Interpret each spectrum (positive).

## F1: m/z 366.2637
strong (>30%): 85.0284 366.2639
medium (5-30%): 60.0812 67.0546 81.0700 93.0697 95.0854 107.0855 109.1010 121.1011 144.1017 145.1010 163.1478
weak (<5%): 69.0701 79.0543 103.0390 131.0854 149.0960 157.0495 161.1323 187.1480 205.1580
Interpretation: [M+H]+ of CAR 14:3, C21H35NO4 (rule-based lipid annotation). The chain is known only by its carbons and double bonds. It comes off at 297 s.
Peak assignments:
60.0812 C3H10N+
67.0546 C5H7+
81.0700 C6H9+
85.0284 C4H5O2+
93.0697 C7H9+
95.0854 C7H11+
107.0855 C8H11+
109.1010 C8H13+
121.1011 C9H13+
144.1017 C7H14NO2+
145.1010 C11H13+
157.0495 C7H9O4+
163.1478 C12H19+
187.1480 C14H19+
366.2639 precursor

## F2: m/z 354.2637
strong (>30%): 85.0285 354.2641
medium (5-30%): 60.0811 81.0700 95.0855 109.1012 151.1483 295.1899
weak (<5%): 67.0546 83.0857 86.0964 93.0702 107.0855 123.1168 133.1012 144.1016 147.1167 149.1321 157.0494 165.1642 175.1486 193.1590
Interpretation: Lipid: CAR 13:2 (C20H35NO4, [M+H]+). The chain is known only by its carbons and double bonds. It comes off at 297 s.
Peak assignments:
60.0811 C3H10N+
81.0700 C6H9+
85.0285 C4H5O2+
95.0855 C7H11+
109.1012 C8H13+
151.1483 C11H19+
193.1590 C13H21O+
295.1899 C17H27O4+
354.2641 precursor

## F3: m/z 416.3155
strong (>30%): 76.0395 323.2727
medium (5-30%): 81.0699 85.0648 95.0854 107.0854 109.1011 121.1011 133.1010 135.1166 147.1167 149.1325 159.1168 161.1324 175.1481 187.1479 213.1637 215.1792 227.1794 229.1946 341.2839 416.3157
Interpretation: The ion is C26H42NO3+. Likely class: Steroids and steroid derivatives. It comes off at 301 s.
Peak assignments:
76.0395 C2H6NO2+
81.0699 C6H9+
85.0648 C5H9O+
95.0854 C7H11+
107.0854 C8H11+
109.1011 C8H13+
121.1011 C9H13+
133.1010 C10H13+
135.1166 C10H15+
147.1167 C11H15+
149.1325 C11H17+
159.1168 C12H15+
161.1324 C12H17+
175.1481 C13H19+
187.1479 C14H19+
213.1637 C16H21+
215.1792 C16H23+
227.1794 C17H23+
229.1946 C17H25+
323.2727 C24H35+
341.2839 C24H37O+
416.3157 precursor

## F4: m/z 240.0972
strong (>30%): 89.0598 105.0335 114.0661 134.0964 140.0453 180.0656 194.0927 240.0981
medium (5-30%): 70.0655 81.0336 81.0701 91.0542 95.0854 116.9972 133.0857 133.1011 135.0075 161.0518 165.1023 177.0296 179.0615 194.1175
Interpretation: Formula C10H13N3O4 ([M+H]+), rings plus double bonds: 6. No structure assigned. It comes off at 302 s.
Peak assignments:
70.0655 C4H8N+
81.0336 C5H5O+
81.0701 C6H9+
89.0598 C4H9O2+
91.0542 C7H7+
95.0854 C7H11+
105.0335 C7H5O+
114.0661 C4H8N3O+
134.0964 C9H12N+
140.0453 C5H6N3O2+
165.1023 C9H13N2O+
177.0296 C8H5N2O3+
180.0656 C9H10NO3+
194.0927 C9H12N3O2+
240.0981 precursor

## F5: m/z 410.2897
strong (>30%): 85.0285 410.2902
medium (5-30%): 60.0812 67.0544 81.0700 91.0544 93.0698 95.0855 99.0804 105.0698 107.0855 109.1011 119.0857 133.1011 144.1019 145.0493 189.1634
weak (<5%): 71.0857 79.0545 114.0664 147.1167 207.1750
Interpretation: CAR 16:3;O, C23H39NO5, [M+H]+; acylcarnitine by its class-specific fragments. It comes off at 308 s.
Peak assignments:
60.0812 C3H10N+
67.0544 C5H7+
71.0857 C5H11+
79.0545 C6H7+
81.0700 C6H9+
85.0285 C4H5O2+
91.0544 C7H7+
93.0698 C7H9+
95.0855 C7H11+
99.0804 C6H11O+
105.0698 C8H9+
107.0855 C8H11+
109.1011 C8H13+
119.0857 C9H11+
133.1011 C10H13+
144.1019 C7H14NO2+
145.0493 C6H9O4+
147.1167 C11H15+
189.1634 C14H21+
410.2902 precursor

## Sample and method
Source: Homo sapiens
MS platform: Q Exactive
Run details: method: C18 RP-UHPLC, positive mode, Q Exactive; clinical group: no diabetes, overweight; material: urine
Study: IIN - Seed Urine Data
